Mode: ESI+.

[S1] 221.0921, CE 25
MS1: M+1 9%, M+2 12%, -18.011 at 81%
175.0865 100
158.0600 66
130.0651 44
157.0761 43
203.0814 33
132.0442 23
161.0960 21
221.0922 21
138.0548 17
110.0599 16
Fragments: 175.0865 C10H11N2O+, 158.0600 C10H8NO+. Ion C11H13N2O3+, likely [M+H]+ of C11H12N2O3; structure open. tR 4.9 min.
Structure candidates for C11H12N2O3 [M+H]+, most likely first: Oxindolylalanine, NC(CC1C(=O)Nc2ccccc21)C(=O)O: 0.48 | O=C(O)C1CC2c3ccccc3NOC2N1: 0.04 | 2-(3-amino-2-oxo-3,4-dihydro-1H-quinolin-4-yl)acetic acid, NC1C(=O)Nc2ccccc2C1CC(=O)O: 0.04 | O=C(O)C1CC2(O)c3ccccc3NC2N1: 0.03 | other: 0.41

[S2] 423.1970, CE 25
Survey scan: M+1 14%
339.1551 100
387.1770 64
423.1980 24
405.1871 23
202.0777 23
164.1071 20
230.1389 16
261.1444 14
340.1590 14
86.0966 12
Fragments: 405.1871 C17H29N2O9+, 387.1770 C17H27N2O8+, 339.1551 C16H23N2O6+, 261.1444 C11H21N2O5+, 230.1389 C11H20NO4+, 164.1071 C10H14NO+. Ion C17H31N2O10+, likely [M+H]+ of C17H30N2O10; structure open. Likely class: Carboxylic acids and derivatives. tR 4.9 min.
Structure candidates for C17H30N2O10 [M+H]+, most likely first: CC(C)CC(NCC(=O)C(O)C(O)C(O)CO)C(=O)NC(CCC(=O)O)C(=O)O (in silico): 0.14 | N-Fructosyl isoleucylglutamate, CCC(C)C(NCC1(O)OCC(O)C(O)C1O)C(=O)NC(CCC(=O)O)C(=O)O: 0.05 | CCC(C)C(NCC(=O)C(O)C(O)C(O)CO)C(=O)NC(CCC(=O)O)C(=O)O (in silico): 0.03 | other: 0.78

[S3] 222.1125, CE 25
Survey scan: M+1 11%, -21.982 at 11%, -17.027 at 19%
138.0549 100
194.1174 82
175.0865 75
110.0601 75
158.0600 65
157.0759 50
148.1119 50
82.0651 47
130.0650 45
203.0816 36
Main product ions: 194.1174 C11H16NO2+, 138.0549 C7H8NO2+, 110.0601 C6H8NO+. Composition C12H16NO3+; not identified further. tR 5.0 min.
Structure candidates for C12H15NO3 [M+H]+, most likely first: CCC(C)C1C(=O)OCc2ccc(C=O)n21: 0.16 | CC(C)CC1C(=O)OCc2ccc(C=O)n21: 0.16 | other: 0.68

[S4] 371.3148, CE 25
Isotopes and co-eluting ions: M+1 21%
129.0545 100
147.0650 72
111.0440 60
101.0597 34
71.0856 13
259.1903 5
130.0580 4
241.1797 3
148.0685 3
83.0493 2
Fragments: 259.1903 C14H27O4+, 147.0650 C6H11O4+, 129.0545 C6H9O3+, 111.0440 C6H7O2+, 101.0597 C5H9O2+, 71.0856 C5H11+. C22H42O4, seen as [M+H]+. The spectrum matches Di(2-ethylhexyl) adipate, CCCCC(CC)COC(=O)CCCCC(=O)OCC(CC)CCCC (MSI level 2). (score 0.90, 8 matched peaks). tR 5.0 min.

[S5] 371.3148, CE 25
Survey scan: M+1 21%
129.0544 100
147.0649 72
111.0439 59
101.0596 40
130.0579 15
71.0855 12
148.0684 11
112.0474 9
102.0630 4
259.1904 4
Main product ions: 259.1904 C14H27O4+, 147.0649 C6H11O4+, 129.0544 C6H9O3+, 111.0439 C6H7O2+, 101.0596 C5H9O2+, 71.0855 C5H11+. Putatively Di(2-ethylhexyl) adipate (C22H42O4, [M+H]+): CCCCC(CC)COC(=O)CCCCC(=O)OCC(CC)CCCC. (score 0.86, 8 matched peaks). tR 5.0 min.

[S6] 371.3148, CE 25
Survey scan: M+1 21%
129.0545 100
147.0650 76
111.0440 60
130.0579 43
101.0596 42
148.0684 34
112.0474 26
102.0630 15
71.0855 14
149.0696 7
Main product ions: 147.0650 C6H11O4+, 129.0545 C6H9O3+, 111.0440 C6H7O2+, 101.0596 C5H9O2+. Formula C22H42O4, ion [M+H]+. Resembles Di(2-ethylhexyl) adipate (CCCCC(CC)COC(=O)CCCCC(=O)OCC(CC)CCCC) but not peak for peak; possibly an isomer. Class: Fatty Acyls. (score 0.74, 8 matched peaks). tR 5.0 min.

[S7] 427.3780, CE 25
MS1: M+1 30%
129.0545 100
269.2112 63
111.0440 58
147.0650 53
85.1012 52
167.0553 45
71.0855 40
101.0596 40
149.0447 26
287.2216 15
Assigned ions: 269.2112 C16H29O3+, 147.0650 C6H11O4+, 129.0545 C6H9O3+, 111.0440 C6H7O2+, 85.1012 C6H13+, 71.0855 C5H11+. Ion C26H51O4+, likely [M+H]+ of C26H50O4; structure open. Likely class: Fatty Acyls. tR 5.0 min.
Structure candidates for C26H50O4 [M+H]+, most likely first: bis(8-methylnonyl) hexanedioate, CC(C)CCCCCCCOC(=O)CCCCC(=O)OCCCCCCCC(C)C: 0.21 | didecyl hexanedioate, CCCCCCCCCCOC(=O)CCCCC(=O)OCCCCCCCCCC: 0.05 | CC(C)CCCC(C)CCOC(=O)CCCCC(=O)OCCC(C)CCCC(C)C (in silico): 0.04 | bis(5-methyl-2-propan-2-ylhexyl) hexanedioate, CC(C)CCC(COC(=O)CCCCC(=O)OCC(CCC(C)C)C(C)C)C(C)C: 0.04 | bis(2-ethyloctyl) hexanedioate, CCCCCCC(CC)COC(=O)CCCCC(=O)OCC(CC)CCCCCC: 0.04 | other: 0.62

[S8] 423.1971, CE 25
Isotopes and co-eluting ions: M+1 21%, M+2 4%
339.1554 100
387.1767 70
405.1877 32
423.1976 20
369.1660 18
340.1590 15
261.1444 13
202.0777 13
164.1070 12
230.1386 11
Fragment formulas: 405.1877 C17H29N2O9+, 387.1767 C17H27N2O8+, 369.1660 C17H25N2O7+, 339.1554 C16H23N2O6+, 261.1444 C11H21N2O5+, 164.1070 C10H14NO+. Ion C17H31N2O10+, likely [M+H]+ of C17H30N2O10; structure open. Likely class: Carboxylic acids and derivatives. tR 5.0 min.
Structure candidates for C17H30N2O10 [M+H]+, most likely first: CC(C)CC(NCC(=O)C(O)C(O)C(O)CO)C(=O)NC(CCC(=O)O)C(=O)O (in silico): 0.14 | N-Fructosyl isoleucylglutamate, CCC(C)C(NCC1(O)OCC(O)C(O)C1O)C(=O)NC(CCC(=O)O)C(=O)O: 0.05 | CCC(C)C(NCC(=O)C(O)C(O)C(O)CO)C(=O)NC(CCC(=O)O)C(=O)O (in silico): 0.03 | other: 0.78

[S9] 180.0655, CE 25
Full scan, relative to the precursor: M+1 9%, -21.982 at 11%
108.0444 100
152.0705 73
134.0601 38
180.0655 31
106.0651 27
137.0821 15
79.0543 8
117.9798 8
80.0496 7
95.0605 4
Peaks explained: 152.0705 C8H10NO2+, 134.0601 C8H8NO+, 108.0444 C6H6NO+. Composition C9H10NO3+; not identified further. tR 5.1 min.
Structure candidates, most likely first: 2-[2-formyl-5-(hydroxymethyl)pyrrol-1-yl]propanoic acid, CC(C(=O)O)n1c(C=O)ccc1CO as [M+H-H2O]+ (in silico): 0.13 | CC1C(=O)OCc2ccc(C=O)n21 as [M+H]+: 0.11 | other: 0.76

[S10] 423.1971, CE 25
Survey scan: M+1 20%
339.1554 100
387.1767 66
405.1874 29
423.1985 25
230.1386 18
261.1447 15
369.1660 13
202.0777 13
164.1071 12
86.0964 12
Main product ions: 387.1767 C17H27N2O8+, 339.1554 C16H23N2O6+. Ion C17H31N2O10+, likely [M+H]+ of C17H30N2O10; structure open. Likely class: Carboxylic acids and derivatives. tR 5.1 min.
Structure candidates for C17H30N2O10 [M+H]+, most likely first: CC(C)CC(NCC(=O)C(O)C(O)C(O)CO)C(=O)NC(CCC(=O)O)C(=O)O (in silico): 0.14 | N-Fructosyl isoleucylglutamate, CCC(C)C(NCC1(O)OCC(O)C(O)C1O)C(=O)NC(CCC(=O)O)C(=O)O: 0.05 | CCC(C)C(NCC(=O)C(O)C(O)C(O)CO)C(=O)NC(CCC(=O)O)C(=O)O (in silico): 0.03 | other: 0.78

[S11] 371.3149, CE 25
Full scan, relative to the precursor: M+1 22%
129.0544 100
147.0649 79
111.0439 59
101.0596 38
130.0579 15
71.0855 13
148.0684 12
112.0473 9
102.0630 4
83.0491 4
Fragment formulas: 147.0649 C6H11O4+, 129.0544 C6H9O3+, 111.0439 C6H7O2+, 101.0596 C5H9O2+. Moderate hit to Di(2-ethylhexyl) adipate, CCC(CCCC)COC(=O)CCCCC(=O)OCC(CC)CCCC; C22H42O4 as [M+H]+. The formula is firmer than the structure. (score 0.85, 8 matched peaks). tR 5.1 min.

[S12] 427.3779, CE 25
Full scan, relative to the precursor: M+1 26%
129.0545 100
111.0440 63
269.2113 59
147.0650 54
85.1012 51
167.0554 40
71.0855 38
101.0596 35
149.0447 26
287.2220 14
Fragment formulas: 269.2113 C16H29O3+, 147.0650 C6H11O4+, 129.0545 C6H9O3+, 111.0440 C6H7O2+, 85.1012 C6H13+, 71.0855 C5H11+. Ion C26H51O4+, likely [M+H]+ of C26H50O4; structure open. Likely class: Fatty Acyls. tR 5.2 min.
Structure candidates for C26H50O4 [M+H]+, most likely first: bis(8-methylnonyl) hexanedioate, CC(C)CCCCCCCOC(=O)CCCCC(=O)OCCCCCCCC(C)C: 0.21 | didecyl hexanedioate, CCCCCCCCCCOC(=O)CCCCC(=O)OCCCCCCCCCC: 0.05 | CC(C)CCCC(C)CCOC(=O)CCCCC(=O)OCCC(C)CCCC(C)C (in silico): 0.04 | bis(5-methyl-2-propan-2-ylhexyl) hexanedioate, CC(C)CCC(COC(=O)CCCCC(=O)OCC(CCC(C)C)C(C)C)C(C)C: 0.04 | bis(2-ethyloctyl) hexanedioate, CCCCCCC(CC)COC(=O)CCCCC(=O)OCC(CC)CCCCCC: 0.04 | other: 0.62

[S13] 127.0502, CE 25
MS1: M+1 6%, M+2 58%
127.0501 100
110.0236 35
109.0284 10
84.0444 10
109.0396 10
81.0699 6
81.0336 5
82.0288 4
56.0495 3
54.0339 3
Peaks explained: 110.0236 C5H4NO2+, 109.0396 C5H5N2O+, 84.0444 C4H6NO+, 82.0288 C4H4NO+, 56.0495 C3H6N+, 54.0339 C3H4N+. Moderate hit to Thymine, Cc1cnc(O)nc1O; C5H6N2O2 as [M+H]+. The formula is firmer than the structure. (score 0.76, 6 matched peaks). tR 5.3 min.

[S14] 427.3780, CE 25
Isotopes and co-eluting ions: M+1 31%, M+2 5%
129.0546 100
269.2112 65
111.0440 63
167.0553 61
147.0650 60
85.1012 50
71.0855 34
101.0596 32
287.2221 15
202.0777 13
Peaks explained: 269.2112 C16H29O3+, 147.0650 C6H11O4+, 129.0546 C6H9O3+, 111.0440 C6H7O2+, 85.1012 C6H13+, 71.0855 C5H11+. Ion C26H51O4+, likely [M+H]+ of C26H50O4; structure open. Likely class: Fatty Acyls. tR 5.3 min.
Structure candidates for C26H50O4 [M+H]+, most likely first: bis(8-methylnonyl) hexanedioate, CC(C)CCCCCCCOC(=O)CCCCC(=O)OCCCCCCCC(C)C: 0.21 | didecyl hexanedioate, CCCCCCCCCCOC(=O)CCCCC(=O)OCCCCCCCCCC: 0.05 | CC(C)CCCC(C)CCOC(=O)CCCCC(=O)OCCC(C)CCCC(C)C (in silico): 0.04 | bis(5-methyl-2-propan-2-ylhexyl) hexanedioate, CC(C)CCC(COC(=O)CCCCC(=O)OCC(CCC(C)C)C(C)C)C(C)C: 0.04 | bis(2-ethyloctyl) hexanedioate, CCCCCCC(CC)COC(=O)CCCCC(=O)OCC(CC)CCCCCC: 0.04 | other: 0.62

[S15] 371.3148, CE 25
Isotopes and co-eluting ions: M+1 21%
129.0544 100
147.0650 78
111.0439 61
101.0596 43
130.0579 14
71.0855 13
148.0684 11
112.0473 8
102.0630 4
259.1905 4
Peaks explained: 259.1905 C14H27O4+, 147.0650 C6H11O4+, 129.0544 C6H9O3+, 111.0439 C6H7O2+, 101.0596 C5H9O2+, 71.0855 C5H11+. [M+H]+, C22H42O4, CCCCC(CC)COC(=O)CCCCC(=O)OCC(CC)CCCC, Di(2-ethylhexyl) adipate [level 2]. Compound class: Fatty Acyls. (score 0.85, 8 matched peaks). tR 5.3 min.

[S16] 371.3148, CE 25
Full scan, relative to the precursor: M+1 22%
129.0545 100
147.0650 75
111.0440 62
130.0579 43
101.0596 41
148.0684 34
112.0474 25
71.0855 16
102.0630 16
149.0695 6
Assigned ions: 147.0650 C6H11O4+, 129.0545 C6H9O3+. Formula C22H42O4, ion [M+H]+. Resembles Di(2-ethylhexyl) adipate (CCCCC(CC)COC(=O)CCCCC(=O)OCC(CC)CCCC) but not peak for peak; possibly an isomer. Belongs to Lipids and lipid-like molecules > Fatty Acyls. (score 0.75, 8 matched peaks). tR 5.3 min.

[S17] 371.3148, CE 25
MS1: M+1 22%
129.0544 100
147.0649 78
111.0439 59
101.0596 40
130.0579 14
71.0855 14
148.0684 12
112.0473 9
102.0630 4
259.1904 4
Fragment formulas: 259.1904 C14H27O4+, 147.0649 C6H11O4+, 129.0544 C6H9O3+, 111.0439 C6H7O2+, 101.0596 C5H9O2+, 71.0855 C5H11+. [M+H]+, C22H42O4, CCCCC(CC)COC(=O)CCCCC(=O)OCC(CC)CCCC, Di(2-ethylhexyl) adipate [level 2]. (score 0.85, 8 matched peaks). tR 5.4 min.

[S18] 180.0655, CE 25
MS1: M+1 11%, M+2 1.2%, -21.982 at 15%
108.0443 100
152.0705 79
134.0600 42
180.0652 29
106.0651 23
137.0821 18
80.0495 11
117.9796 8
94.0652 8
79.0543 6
Fragment formulas: 152.0705 C8H10NO2+, 108.0443 C6H6NO+. Composition C9H10NO3+; not identified further. tR 5.4 min.
Structure candidates, most likely first: 2-[2-formyl-5-(hydroxymethyl)pyrrol-1-yl]propanoic acid, CC(C(=O)O)n1c(C=O)ccc1CO as [M+H-H2O]+ (in silico): 0.13 | CC1C(=O)OCc2ccc(C=O)n21 as [M+H]+: 0.11 | other: 0.76

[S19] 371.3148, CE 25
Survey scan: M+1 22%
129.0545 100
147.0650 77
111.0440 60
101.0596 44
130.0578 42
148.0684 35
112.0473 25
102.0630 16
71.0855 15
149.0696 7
Fragment formulas: 147.0650 C6H11O4+, 129.0545 C6H9O3+, 111.0440 C6H7O2+, 101.0596 C5H9O2+, 71.0855 C5H11+. C22H42O4, [M+H]+: Di(2-ethylhexyl) adipate or an isomer (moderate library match). CCCCC(CC)COC(=O)CCCCC(=O)OCC(CC)CCCC. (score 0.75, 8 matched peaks). tR 5.6 min.

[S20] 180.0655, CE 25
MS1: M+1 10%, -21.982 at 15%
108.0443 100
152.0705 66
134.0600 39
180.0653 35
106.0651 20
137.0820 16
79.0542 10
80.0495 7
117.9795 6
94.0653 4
Peaks explained: 152.0705 C8H10NO2+, 134.0600 C8H8NO+, 108.0443 C6H6NO+. Composition C9H10NO3+; not identified further. tR 5.6 min.
Structure candidates, most likely first: 2-[2-formyl-5-(hydroxymethyl)pyrrol-1-yl]propanoic acid, CC(C(=O)O)n1c(C=O)ccc1CO as [M+H-H2O]+ (in silico): 0.13 | CC1C(=O)OCc2ccc(C=O)n21 as [M+H]+: 0.11 | other: 0.76

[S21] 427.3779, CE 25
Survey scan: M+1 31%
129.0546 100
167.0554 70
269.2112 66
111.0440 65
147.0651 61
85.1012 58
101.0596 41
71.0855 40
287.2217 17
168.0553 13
Main product ions: 269.2112 C16H29O3+, 147.0651 C6H11O4+, 129.0546 C6H9O3+, 111.0440 C6H7O2+. Ion C26H51O4+, likely [M+H]+ of C26H50O4; structure open. Likely class: Fatty Acyls. tR 5.6 min.
Structure candidates for C26H50O4 [M+H]+, most likely first: bis(8-methylnonyl) hexanedioate, CC(C)CCCCCCCOC(=O)CCCCC(=O)OCCCCCCCC(C)C: 0.21 | didecyl hexanedioate, CCCCCCCCCCOC(=O)CCCCC(=O)OCCCCCCCCCC: 0.05 | CC(C)CCCC(C)CCOC(=O)CCCCC(=O)OCCC(C)CCCC(C)C (in silico): 0.04 | bis(5-methyl-2-propan-2-ylhexyl) hexanedioate, CC(C)CCC(COC(=O)CCCCC(=O)OCC(CCC(C)C)C(C)C)C(C)C: 0.04 | bis(2-ethyloctyl) hexanedioate, CCCCCCC(CC)COC(=O)CCCCC(=O)OCC(CC)CCCCCC: 0.04 | other: 0.62

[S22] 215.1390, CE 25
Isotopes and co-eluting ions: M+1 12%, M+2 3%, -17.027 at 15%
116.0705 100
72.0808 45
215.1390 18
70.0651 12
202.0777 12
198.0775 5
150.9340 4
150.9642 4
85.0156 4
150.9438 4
Marker ions: 72.0808 valine immonium, 70.0651 pyrrolinium (proline/pyrrolidine immonium). C10H18N2O3, seen as [M+H]+. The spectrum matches Valylproline, CC(C)C(N)C(=O)N1CCCC1C(=O)O (MSI level 2). Compound class: Organic acids and derivatives > Carboxylic acids and derivatives. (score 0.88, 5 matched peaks). tR 5.7 min.

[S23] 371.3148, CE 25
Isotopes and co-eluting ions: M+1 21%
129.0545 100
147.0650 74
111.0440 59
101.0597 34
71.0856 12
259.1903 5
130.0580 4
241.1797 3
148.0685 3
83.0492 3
Main product ions: 147.0650 C6H11O4+, 129.0545 C6H9O3+. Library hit: Di(2-ethylhexyl) adipate; C22H42O4; [M+H]+; CCCCC(CC)COC(=O)CCCCC(=O)OCC(CC)CCCC. (Lipids and lipid-like molecules > Fatty Acyls). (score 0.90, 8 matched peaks). tR 5.7 min.

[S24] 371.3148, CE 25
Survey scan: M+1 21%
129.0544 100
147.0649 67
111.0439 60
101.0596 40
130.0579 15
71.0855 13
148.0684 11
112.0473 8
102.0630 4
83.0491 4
Main product ions: 147.0649 C6H11O4+, 129.0544 C6H9O3+. C22H42O4, seen as [M+H]+. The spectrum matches Di(2-ethylhexyl) adipate, CCC(CCCC)COC(=O)CCCCC(=O)OCC(CC)CCCC (MSI level 2). Belongs to Lipids and lipid-like molecules / Fatty Acyls. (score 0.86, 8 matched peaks). tR 5.7 min.

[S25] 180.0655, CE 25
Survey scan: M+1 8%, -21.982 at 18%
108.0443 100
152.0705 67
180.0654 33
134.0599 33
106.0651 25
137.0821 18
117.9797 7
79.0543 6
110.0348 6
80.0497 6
Fragment formulas: 152.0705 C8H10NO2+, 134.0599 C8H8NO+, 108.0443 C6H6NO+. Composition C9H10NO3+; not identified further. tR 5.7 min.
Structure candidates, most likely first: 2-[2-formyl-5-(hydroxymethyl)pyrrol-1-yl]propanoic acid, CC(C(=O)O)n1c(C=O)ccc1CO as [M+H-H2O]+ (in silico): 0.13 | CC1C(=O)OCc2ccc(C=O)n21 as [M+H]+: 0.11 | other: 0.76

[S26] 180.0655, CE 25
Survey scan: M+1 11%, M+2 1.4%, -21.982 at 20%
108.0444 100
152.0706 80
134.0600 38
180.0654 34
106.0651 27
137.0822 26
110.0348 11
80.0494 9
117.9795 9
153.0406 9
Assigned ions: 152.0706 C8H10NO2+, 108.0444 C6H6NO+. Composition C9H10NO3+; not identified further. tR 5.9 min.
Structure candidates, most likely first: 2-[2-formyl-5-(hydroxymethyl)pyrrol-1-yl]propanoic acid, CC(C(=O)O)n1c(C=O)ccc1CO as [M+H-H2O]+ (in silico): 0.13 | CC1C(=O)OCc2ccc(C=O)n21 as [M+H]+: 0.11 | other: 0.76

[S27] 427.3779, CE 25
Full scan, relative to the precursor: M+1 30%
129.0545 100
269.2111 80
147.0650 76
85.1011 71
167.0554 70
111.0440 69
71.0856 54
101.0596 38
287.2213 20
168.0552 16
Fragments: 269.2111 C16H29O3+, 147.0650 C6H11O4+, 129.0545 C6H9O3+, 111.0440 C6H7O2+, 85.1011 C6H13+, 71.0856 C5H11+. Ion C26H51O4+, likely [M+H]+ of C26H50O4; structure open. Likely class: Fatty Acyls. tR 5.9 min.
Structure candidates for C26H50O4 [M+H]+, most likely first: bis(8-methylnonyl) hexanedioate, CC(C)CCCCCCCOC(=O)CCCCC(=O)OCCCCCCCC(C)C: 0.21 | didecyl hexanedioate, CCCCCCCCCCOC(=O)CCCCC(=O)OCCCCCCCCCC: 0.05 | CC(C)CCCC(C)CCOC(=O)CCCCC(=O)OCCC(C)CCCC(C)C (in silico): 0.04 | bis(5-methyl-2-propan-2-ylhexyl) hexanedioate, CC(C)CCC(COC(=O)CCCCC(=O)OCC(CCC(C)C)C(C)C)C(C)C: 0.04 | bis(2-ethyloctyl) hexanedioate, CCCCCCC(CC)COC(=O)CCCCC(=O)OCC(CC)CCCCCC: 0.04 | other: 0.62

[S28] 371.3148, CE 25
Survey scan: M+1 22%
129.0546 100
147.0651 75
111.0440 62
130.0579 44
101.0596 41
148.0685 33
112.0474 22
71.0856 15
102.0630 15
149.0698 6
Level 3: C22H42O4 | [M+H]+ | Di(2-ethylhexyl) adipate or isomer | CCCCC(CC)COC(=O)CCCCC(=O)OCC(CC)CCCC. Class: Fatty Acyls. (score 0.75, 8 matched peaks). tR 5.9 min.

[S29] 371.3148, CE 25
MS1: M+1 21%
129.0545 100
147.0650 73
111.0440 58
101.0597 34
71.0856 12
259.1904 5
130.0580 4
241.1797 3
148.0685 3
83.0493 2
Main product ions: 147.0650 C6H11O4+, 129.0545 C6H9O3+, 111.0440 C6H7O2+, 101.0597 C5H9O2+. [M+H]+, C22H42O4, CCCCC(CC)COC(=O)CCCCC(=O)OCC(CC)CCCC, Di(2-ethylhexyl) adipate [level 2]. Class: Lipids and lipid-like molecules / Fatty Acyls. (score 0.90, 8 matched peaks). tR 6.1 min.

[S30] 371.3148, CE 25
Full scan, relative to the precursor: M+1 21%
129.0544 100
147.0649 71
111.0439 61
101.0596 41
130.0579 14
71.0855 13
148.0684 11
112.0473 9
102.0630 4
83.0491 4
Peaks explained: 147.0649 C6H11O4+, 129.0544 C6H9O3+, 111.0439 C6H7O2+, 101.0596 C5H9O2+. Neutral formula C22H42O4 ([M+H]+); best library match Di(2-ethylhexyl) adipate, SMILES CCCCC(CC)COC(=O)CCCCC(=O)OCC(CC)CCCC. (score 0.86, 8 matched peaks). tR 6.1 min.

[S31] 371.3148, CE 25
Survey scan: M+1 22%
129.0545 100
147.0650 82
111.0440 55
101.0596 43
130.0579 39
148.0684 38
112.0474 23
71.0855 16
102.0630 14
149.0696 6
Fragments: 147.0650 C6H11O4+, 129.0545 C6H9O3+. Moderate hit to Di(2-ethylhexyl) adipate, C(CCC(=O)OCC(CC)CCCC)CC(=O)OCC(CC)CCCC; C22H42O4 as [M+H]+. The formula is firmer than the structure. Class: Lipids and lipid-like molecules / Fatty Acyls. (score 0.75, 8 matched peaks). tR 6.1 min.

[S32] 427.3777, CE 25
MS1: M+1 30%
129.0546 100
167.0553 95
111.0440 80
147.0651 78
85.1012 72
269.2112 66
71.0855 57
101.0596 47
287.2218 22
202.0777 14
Fragments: 129.0546 C6H9O3+, 111.0440 C6H7O2+. Ion C26H51O4+, likely [M+H]+ of C26H50O4; structure open. Likely class: Fatty Acyls. tR 6.1 min.
Structure candidates for C26H50O4 [M+H]+, most likely first: bis(8-methylnonyl) hexanedioate, CC(C)CCCCCCCOC(=O)CCCCC(=O)OCCCCCCCC(C)C: 0.21 | didecyl hexanedioate, CCCCCCCCCCOC(=O)CCCCC(=O)OCCCCCCCCCC: 0.05 | CC(C)CCCC(C)CCOC(=O)CCCCC(=O)OCCC(C)CCCC(C)C (in silico): 0.04 | bis(5-methyl-2-propan-2-ylhexyl) hexanedioate, CC(C)CCC(COC(=O)CCCCC(=O)OCC(CCC(C)C)C(C)C)C(C)C: 0.04 | bis(2-ethyloctyl) hexanedioate, CCCCCCC(CC)COC(=O)CCCCC(=O)OCC(CC)CCCCCC: 0.04 | other: 0.62

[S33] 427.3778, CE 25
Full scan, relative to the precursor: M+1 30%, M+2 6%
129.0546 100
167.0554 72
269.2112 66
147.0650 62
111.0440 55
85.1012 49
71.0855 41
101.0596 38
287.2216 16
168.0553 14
Assigned ions: 269.2112 C16H29O3+, 129.0546 C6H9O3+. Ion C26H51O4+, likely [M+H]+ of C26H50O4; structure open. Likely class: Fatty Acyls. tR 6.2 min.
Structure candidates for C26H50O4 [M+H]+, most likely first: bis(8-methylnonyl) hexanedioate, CC(C)CCCCCCCOC(=O)CCCCC(=O)OCCCCCCCC(C)C: 0.21 | didecyl hexanedioate, CCCCCCCCCCOC(=O)CCCCC(=O)OCCCCCCCCCC: 0.05 | CC(C)CCCC(C)CCOC(=O)CCCCC(=O)OCCC(C)CCCC(C)C (in silico): 0.04 | bis(5-methyl-2-propan-2-ylhexyl) hexanedioate, CC(C)CCC(COC(=O)CCCCC(=O)OCC(CCC(C)C)C(C)C)C(C)C: 0.04 | bis(2-ethyloctyl) hexanedioate, CCCCCCC(CC)COC(=O)CCCCC(=O)OCC(CC)CCCCCC: 0.04 | other: 0.62

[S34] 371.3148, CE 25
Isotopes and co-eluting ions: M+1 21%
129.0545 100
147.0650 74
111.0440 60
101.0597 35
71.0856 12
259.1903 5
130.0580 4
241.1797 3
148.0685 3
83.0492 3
Main product ions: 147.0650 C6H11O4+, 129.0545 C6H9O3+, 111.0440 C6H7O2+. [M+H]+ of Di(2-ethylhexyl) adipate (C22H42O4); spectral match. CCCCC(CC)COC(=O)CCCCC(=O)OCC(CC)CCCC. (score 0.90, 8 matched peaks). tR 6.2 min.

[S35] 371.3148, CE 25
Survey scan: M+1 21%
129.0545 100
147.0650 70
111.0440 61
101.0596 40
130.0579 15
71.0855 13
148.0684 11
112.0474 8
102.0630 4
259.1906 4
Fragment formulas: 147.0650 C6H11O4+, 129.0545 C6H9O3+, 111.0440 C6H7O2+, 101.0596 C5H9O2+. [M+H]+, C22H42O4, CCCCC(CC)COC(=O)CCCCC(=O)OCC(CC)CCCC, Di(2-ethylhexyl) adipate [level 2]. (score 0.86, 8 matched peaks). tR 6.2 min.

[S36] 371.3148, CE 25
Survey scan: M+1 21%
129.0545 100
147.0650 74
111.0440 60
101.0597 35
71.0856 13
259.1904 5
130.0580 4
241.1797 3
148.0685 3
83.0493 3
Fragments: 259.1904 C14H27O4+, 147.0650 C6H11O4+, 129.0545 C6H9O3+, 111.0440 C6H7O2+, 101.0597 C5H9O2+, 71.0856 C5H11+. [M+H]+, C22H42O4, CCCCC(CC)COC(=O)CCCCC(=O)OCC(CC)CCCC, Di(2-ethylhexyl) adipate [level 2]. Class: Lipids and lipid-like molecules / Fatty Acyls. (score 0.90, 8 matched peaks). tR 6.3 min.

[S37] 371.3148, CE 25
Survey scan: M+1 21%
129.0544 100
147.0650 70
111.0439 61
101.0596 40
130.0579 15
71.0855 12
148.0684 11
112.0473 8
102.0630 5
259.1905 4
Fragments: 147.0650 C6H11O4+, 129.0544 C6H9O3+, 111.0439 C6H7O2+. [M+H]+, C22H42O4, C(=O)(CCCCC(=O)OCC(CC)CCCC)OCC(CC)CCCC, Di(2-ethylhexyl) adipate [level 2]. Class: Lipids and lipid-like molecules / Fatty Acyls. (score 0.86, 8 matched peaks). tR 6.4 min.

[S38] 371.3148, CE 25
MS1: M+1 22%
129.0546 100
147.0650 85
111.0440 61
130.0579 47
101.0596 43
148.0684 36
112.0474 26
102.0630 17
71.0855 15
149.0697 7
Assigned ions: 147.0650 C6H11O4+, 129.0546 C6H9O3+, 111.0440 C6H7O2+, 101.0596 C5H9O2+, 71.0855 C5H11+. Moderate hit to Di(2-ethylhexyl) adipate, CCCCC(CC)COC(=O)CCCCC(=O)OCC(CC)CCCC; C22H42O4 as [M+H]+. The formula is firmer than the structure. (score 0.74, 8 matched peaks). tR 6.4 min.

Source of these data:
Species: Homo sapiens
Acquired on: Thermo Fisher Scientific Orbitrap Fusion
Material: infant stool
Extract: methanol
Clinical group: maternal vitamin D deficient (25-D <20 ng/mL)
Sample: vitamin d status: Low; chromatography: Reversed phase; Phenomenex Luna C18 (100 mm x 1 mm, 3-micron, 100 angstrom Pore); sample source: Infant Stool MS Ionization
Study: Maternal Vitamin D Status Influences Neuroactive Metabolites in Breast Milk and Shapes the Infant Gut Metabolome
